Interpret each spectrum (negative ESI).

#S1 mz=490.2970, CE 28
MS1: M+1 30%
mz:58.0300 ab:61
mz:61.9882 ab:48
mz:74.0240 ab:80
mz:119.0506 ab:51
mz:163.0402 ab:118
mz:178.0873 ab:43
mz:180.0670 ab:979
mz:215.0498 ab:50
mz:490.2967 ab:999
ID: Ion C31H40NO4-, likely [M-H]- of C31H41NO4; structure open. (p = 0.97). Retention time: 296 s.
Assigned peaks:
- 490.2967: C31H40NO4- (precursor)
- 180.0670: C9H10NO3-
- 178.0873: C10H12NO2-
- 163.0402: C9H7O3-
- 119.0506: C8H7O-
- 74.0240: C2H4NO2-
- 58.0300: C2H4NO-

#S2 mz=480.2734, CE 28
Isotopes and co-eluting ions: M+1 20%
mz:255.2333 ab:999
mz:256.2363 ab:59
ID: Ion C22H43NO8P-, likely [M-H]- of C22H44NO8P; structure open. (p = 0.96). Retention time: 299 s.
Assigned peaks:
- 255.2333: C16H31O2-
Structure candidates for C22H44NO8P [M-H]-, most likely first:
- CCCCCCCCCCCCCCCC(=O)OCC(O)COP(=O)(O)OCCNC=O (in silico) (10%)
- CCCCCCCCCCCCCCCC(=O)OCC(COP(=O)(O)OCCN)OC=O (in silico) (7%)
- something else (83%)

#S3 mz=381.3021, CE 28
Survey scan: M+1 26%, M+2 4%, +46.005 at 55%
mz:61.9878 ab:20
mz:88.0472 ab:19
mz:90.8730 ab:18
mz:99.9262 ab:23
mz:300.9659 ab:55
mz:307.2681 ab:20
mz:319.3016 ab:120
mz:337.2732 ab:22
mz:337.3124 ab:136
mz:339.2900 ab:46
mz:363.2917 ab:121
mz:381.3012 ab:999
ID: Composition C23H41O4-; not identified further. (p = 1.00). Retention time: 292 s.
Assigned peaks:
- 381.3012: C23H41O4- (precursor)
- 363.2917: C23H39O3- (H2O lost)
- 339.2900: C21H39O3- (C2H2O lost)
- 337.3124: C22H41O2- (CO2 lost)
- 319.3016: C22H39O- (CH2O3 lost)

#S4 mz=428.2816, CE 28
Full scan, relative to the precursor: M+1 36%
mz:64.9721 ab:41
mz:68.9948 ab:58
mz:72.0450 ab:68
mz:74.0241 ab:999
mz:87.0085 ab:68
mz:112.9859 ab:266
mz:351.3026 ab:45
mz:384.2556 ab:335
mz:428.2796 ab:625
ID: Ion C26H38NO4-, likely [M-H]- of C26H39NO4; structure open. Class: Carboxylic acids and derivatives. (p = 0.95). Retention time: 294 s.
Assigned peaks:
- 428.2796: C26H38NO4- (precursor)
- 384.2556: C24H34NO3- (C2H4O lost)
- 87.0085: C3H3O3-
- 74.0241: C2H4NO2-
- 72.0450: C3H6NO-

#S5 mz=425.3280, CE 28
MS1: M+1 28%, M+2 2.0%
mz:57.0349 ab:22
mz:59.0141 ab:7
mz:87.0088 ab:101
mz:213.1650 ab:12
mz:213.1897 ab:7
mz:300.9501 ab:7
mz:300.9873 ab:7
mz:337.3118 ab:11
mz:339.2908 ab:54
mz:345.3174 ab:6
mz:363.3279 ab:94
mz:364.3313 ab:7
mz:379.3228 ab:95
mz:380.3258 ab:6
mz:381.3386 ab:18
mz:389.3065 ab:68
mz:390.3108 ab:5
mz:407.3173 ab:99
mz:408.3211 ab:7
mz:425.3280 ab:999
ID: Composition C25H45O5-; not identified further. (p = 0.99). Retention time: 298 s.
Assigned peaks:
- 425.3280: C25H45O5- (precursor)
- 407.3173: C25H43O4- (H2O lost)
- 389.3065: C25H41O3- (2 H2O lost)
- 381.3386: C24H45O3- (CO2 lost)
- 379.3228: C24H43O3- (CH2O2 lost)
- 363.3279: C24H43O2- (CH2O3 lost)
- 345.3174: C24H41O- (CH4O4 lost)
- 339.2908: C21H39O3- (C4H6O2 lost)
- 337.3118: C22H41O2- (C3H4O3 lost)
- 213.1650: C16H21-
- 87.0088: C3H3O3-
- 59.0141: C2H3O2-
- 57.0349: C3H5O-

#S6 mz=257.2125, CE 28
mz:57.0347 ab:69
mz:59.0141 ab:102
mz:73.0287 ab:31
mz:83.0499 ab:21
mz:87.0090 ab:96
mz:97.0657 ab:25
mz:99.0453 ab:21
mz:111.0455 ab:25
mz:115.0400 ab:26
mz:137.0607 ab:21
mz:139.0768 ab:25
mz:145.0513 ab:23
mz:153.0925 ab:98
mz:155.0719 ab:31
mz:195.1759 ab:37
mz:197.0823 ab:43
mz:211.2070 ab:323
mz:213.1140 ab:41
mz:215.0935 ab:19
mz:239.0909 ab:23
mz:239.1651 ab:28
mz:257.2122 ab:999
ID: Composition C15H29O3-; not identified further. (p = 0.97). Retention time: 284 s.
Assigned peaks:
- 257.2122: C15H29O3- (precursor)
- 211.2070: C14H27O- (CH2O2 lost)
- 195.1759: C13H23O- (C2H6O2 lost)
- 139.0768: C8H11O2-
- 115.0400: C5H7O3-
- 111.0455: C6H7O2-
- 99.0453: C5H7O2-
- 97.0657: C6H9O-
- 87.0090: C3H3O3-
- 83.0499: C5H7O-
- 73.0287: C3H5O2-
- 59.0141: C2H3O2-
- 57.0347: C3H5O-

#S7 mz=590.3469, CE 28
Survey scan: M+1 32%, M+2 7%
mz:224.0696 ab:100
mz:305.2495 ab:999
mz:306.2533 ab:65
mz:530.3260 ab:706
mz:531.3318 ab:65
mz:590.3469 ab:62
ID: Level 3: LPC 20:3 | C28H52NO7P | [M+HCOO]-. Retention time: 296 s.
Assigned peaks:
- 590.3469: C29H53NO9P- (precursor)
- 530.3260: C27H49NO7P- (C2H4O2 lost)
- 305.2495: C20H33O2-
- 224.0696: C7H15NO5P-

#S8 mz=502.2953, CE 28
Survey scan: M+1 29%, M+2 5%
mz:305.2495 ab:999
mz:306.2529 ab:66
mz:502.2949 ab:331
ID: lysophosphatidylethanolamine; LPE 20:3; C25H46NO7P; [M-H]-. Retention time: 289 s.
Assigned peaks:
- 502.2949: C25H45NO7P- (precursor)
- 305.2495: C20H33O2-

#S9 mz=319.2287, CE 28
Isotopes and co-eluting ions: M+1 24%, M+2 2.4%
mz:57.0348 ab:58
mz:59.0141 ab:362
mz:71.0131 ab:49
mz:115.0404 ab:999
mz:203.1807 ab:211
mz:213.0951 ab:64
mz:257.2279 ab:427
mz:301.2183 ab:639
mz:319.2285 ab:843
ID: C20H32O3, seen as [M-H]-: FA 20:4;O. Retention time: 278 s.
Assigned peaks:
- 319.2285: C20H31O3- (precursor)
- 301.2183: C20H29O2- (H2O lost)
- 257.2279: C19H29- (CH2O3 lost)
- 203.1807: C15H23-
- 115.0404: C5H7O3-
- 71.0131: C3H3O2-
- 59.0141: C2H3O2-
- 57.0348: C3H5O-

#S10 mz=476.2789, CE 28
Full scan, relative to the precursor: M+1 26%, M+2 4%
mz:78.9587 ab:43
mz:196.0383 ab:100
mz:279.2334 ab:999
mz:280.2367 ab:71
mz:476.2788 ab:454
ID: lysophosphatidylethanolamine; LPE 18:2; C23H44NO7P; [M-H]-. Retention time: 277 s.
Assigned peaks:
- 476.2788: C23H43NO7P- (precursor)
- 279.2334: C18H31O2-
- 196.0383: C5H11NO5P-
- 78.9587: O3P-

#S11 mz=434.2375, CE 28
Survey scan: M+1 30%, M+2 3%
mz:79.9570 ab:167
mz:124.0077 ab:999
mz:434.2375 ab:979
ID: Tentative composition C24H36NO4S-. (p = 0.67). Retention time: 277 s.
Assigned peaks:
- 434.2375: C24H36NO4S- (precursor)
- 124.0077: C2H6NO3S-

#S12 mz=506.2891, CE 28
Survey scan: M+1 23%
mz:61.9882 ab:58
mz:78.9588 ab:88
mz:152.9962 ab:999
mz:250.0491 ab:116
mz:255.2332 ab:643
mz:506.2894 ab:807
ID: Ion C24H45NO8P-, likely [M-H]- of C24H46NO8P; structure open. (p = 0.91). Retention time: 293 s.
Assigned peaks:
- 506.2894: C24H45NO8P- (precursor)
- 255.2332: C16H31O2-
- 250.0491: C8H13NO6P-
- 152.9962: C3H6O5P-
- 78.9588: O3P-
Structure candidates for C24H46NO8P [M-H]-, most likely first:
- CCCCCCCCCCCCCCCC(=O)OCC(COP(=O)(O)O)OC(=O)C1CCCN1 (in silico) (7%)
- CCCCCCCCCCCCCCCC(=O)OCC(O)COP(=O)(O)OCCN=CCC=O (in silico) (5%)
- C=CC(=O)NCCOP(=O)(O)OCC(O)COC(=O)CCCCCCCCCCCCCCC (in silico) (4%)
- something else (84%)

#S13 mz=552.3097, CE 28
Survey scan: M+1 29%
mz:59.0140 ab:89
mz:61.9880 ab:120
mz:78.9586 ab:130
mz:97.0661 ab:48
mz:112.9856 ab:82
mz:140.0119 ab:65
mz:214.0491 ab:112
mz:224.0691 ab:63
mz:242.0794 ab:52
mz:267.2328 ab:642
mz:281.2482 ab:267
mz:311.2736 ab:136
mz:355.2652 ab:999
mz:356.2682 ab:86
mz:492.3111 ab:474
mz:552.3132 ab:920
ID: Lipid: LPE 24:6 (C29H48NO7P, [M-H]-). Retention time: 299 s.
Assigned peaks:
- 552.3132: C29H47NO7P- (precursor)
- 355.2652: C24H35O2-
- 281.2482: C18H33O2-
- 267.2328: C17H31O2-
- 242.0794: C7H17NO6P-
- 224.0691: C7H15NO5P-
- 214.0491: C5H13NO6P-
- 140.0119: C2H7NO4P-
- 97.0661: C6H9O-
- 78.9586: O3P-
- 59.0140: C2H3O2-

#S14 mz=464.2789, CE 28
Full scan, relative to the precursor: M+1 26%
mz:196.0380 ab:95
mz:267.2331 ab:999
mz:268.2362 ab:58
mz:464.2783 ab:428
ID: Fragments are those of a lysophosphatidylethanolamine. Mass fits LPE 17:1, C22H44NO7P, as [M-H]-. The chain is known only by its carbons and double bonds. Retention time: 295 s.
Assigned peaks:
- 464.2783: C22H43NO7P- (precursor)
- 267.2331: C17H31O2-
- 196.0380: C5H11NO5P-

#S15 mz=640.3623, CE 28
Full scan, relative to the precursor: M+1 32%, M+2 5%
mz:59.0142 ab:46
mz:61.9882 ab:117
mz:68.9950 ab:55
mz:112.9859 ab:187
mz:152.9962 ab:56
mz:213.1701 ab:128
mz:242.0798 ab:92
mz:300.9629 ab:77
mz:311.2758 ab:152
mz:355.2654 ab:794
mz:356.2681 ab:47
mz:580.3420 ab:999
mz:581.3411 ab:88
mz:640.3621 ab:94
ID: LPC 24:6, C32H54NO7P, [M+HCOO]-; lysophosphatidylcholine by its class-specific fragments. Double-bond position and branching are not determined. Retention time: 290 s.
Assigned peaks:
- 640.3621: C33H55NO9P- (precursor)
- 580.3420: C31H51NO7P- (C2H4O2 lost)
- 355.2654: C24H35O2-
- 311.2758: C23H35-
- 242.0798: C7H17NO6P-
- 152.9962: C3H6O5P-
- 59.0142: C2H3O2-

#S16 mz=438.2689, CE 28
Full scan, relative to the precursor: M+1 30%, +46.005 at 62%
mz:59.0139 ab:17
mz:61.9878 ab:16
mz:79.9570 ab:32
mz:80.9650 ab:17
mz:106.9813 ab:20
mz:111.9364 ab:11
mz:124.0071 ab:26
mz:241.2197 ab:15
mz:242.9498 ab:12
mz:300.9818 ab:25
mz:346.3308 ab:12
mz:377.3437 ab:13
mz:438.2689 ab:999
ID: Composition C24H40NO4S-; not identified further. (p = 0.91). Retention time: 298 s.
Assigned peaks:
- 438.2689: C24H40NO4S- (precursor)
- 124.0071: C2H6NO3S-
- 106.9813: C2H3O3S-
- 80.9650: HO3S-
- 59.0139: C2H3O2-

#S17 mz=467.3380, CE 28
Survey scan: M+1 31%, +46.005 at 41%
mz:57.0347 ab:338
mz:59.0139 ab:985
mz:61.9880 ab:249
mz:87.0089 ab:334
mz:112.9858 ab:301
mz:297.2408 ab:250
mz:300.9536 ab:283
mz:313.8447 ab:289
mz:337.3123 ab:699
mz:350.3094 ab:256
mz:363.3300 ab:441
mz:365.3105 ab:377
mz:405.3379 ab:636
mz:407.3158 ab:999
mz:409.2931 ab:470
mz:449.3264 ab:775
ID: Composition C27H47O6-; not identified further. (p = 0.99). Retention time: 284 s.
Assigned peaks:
- 449.3264: C27H45O5- (H2O lost)
- 407.3158: C25H43O4- (C2H4O2 lost)
- 405.3379: C26H45O3- (CH2O3 lost)
- 337.3123: C22H41O2-
- 87.0089: C3H3O3-
- 59.0139: C2H3O2-
- 57.0347: C3H5O-

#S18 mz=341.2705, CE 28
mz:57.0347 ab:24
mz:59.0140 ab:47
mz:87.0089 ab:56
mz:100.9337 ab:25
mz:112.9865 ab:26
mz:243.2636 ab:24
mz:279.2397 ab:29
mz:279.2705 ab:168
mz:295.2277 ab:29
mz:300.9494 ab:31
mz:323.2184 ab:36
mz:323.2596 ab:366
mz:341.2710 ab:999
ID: Ion C20H37O4-, likely [M-H]- of C20H38O4; structure open. (p = 0.91). Retention time: 276 s.
Assigned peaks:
- 341.2710: C20H37O4- (precursor)
- 323.2596: C20H35O3- (H2O lost)
- 295.2277: C18H31O3- (C2H6O lost)
- 279.2705: C19H35O- (CH2O3 lost)
- 87.0089: C3H3O3-
- 59.0140: C2H3O2-
- 57.0347: C3H5O-
Structure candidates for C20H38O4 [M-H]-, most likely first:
- Eicosanedioic acid, O=C(O)CCCCCCCCCCCCCCCCCCC(=O)O (34%)
- 2,6,10,14-tetramethylhexadecanedioic acid, CC(CCCC(C)CCCC(C)C(=O)O)CCCC(C)CC(=O)O (7%)
- something else (59%)

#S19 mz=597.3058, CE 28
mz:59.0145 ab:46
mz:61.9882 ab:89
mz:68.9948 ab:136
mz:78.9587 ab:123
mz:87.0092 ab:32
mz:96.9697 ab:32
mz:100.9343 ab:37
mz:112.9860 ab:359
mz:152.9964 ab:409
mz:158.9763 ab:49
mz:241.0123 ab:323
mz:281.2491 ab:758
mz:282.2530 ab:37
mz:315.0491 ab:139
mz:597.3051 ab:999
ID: Composition C27H50O12P-; not identified further. (p = 1.00). Retention time: 288 s.
Assigned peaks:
- 597.3051: C27H50O12P- (precursor)
- 315.0491: C9H16O10P-
- 281.2491: C18H33O2-
- 241.0123: C6H10O8P-
- 152.9964: C3H6O5P-
- 96.9697: H2O4P-
- 87.0092: C3H3O3-
- 78.9587: O3P-
- 59.0145: C2H3O2-

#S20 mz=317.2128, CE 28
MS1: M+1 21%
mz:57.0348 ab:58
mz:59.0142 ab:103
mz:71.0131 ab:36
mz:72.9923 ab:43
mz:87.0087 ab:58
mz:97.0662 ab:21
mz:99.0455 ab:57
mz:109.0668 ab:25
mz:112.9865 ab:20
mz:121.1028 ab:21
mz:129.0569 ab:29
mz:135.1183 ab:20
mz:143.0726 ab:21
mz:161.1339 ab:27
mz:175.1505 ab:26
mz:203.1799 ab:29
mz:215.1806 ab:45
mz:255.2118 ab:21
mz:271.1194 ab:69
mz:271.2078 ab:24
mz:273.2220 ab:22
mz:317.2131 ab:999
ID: Composition C20H29O3-; not identified further. (p = 0.99). Retention time: 282 s.
Assigned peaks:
- 317.2131: C20H29O3- (precursor)
- 273.2220: C19H29O- (CO2 lost)
- 271.2078: C19H27O- (CH2O2 lost)
- 255.2118: C19H27- (CH2O3 lost)
- 215.1806: C16H23-
- 203.1799: C15H23-
- 175.1505: C13H19-
- 161.1339: C12H17-
- 135.1183: C10H15-
- 121.1028: C9H13-
- 109.0668: C7H9O-
- 99.0455: C5H7O2-
- 97.0662: C6H9O-
- 87.0087: C3H3O3-
- 72.9923: C2HO3-
- 71.0131: C3H3O2-
- 59.0142: C2H3O2-
- 57.0348: C3H5O-

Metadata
Organism or sample type: Mus musculus
MS platform: Thermo Q Exactive HF hybrid Orbitrap
Study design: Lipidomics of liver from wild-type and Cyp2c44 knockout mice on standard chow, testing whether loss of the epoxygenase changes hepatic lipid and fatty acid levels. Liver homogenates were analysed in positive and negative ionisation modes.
Material: liver
Medium: standard chow diet
Dataset: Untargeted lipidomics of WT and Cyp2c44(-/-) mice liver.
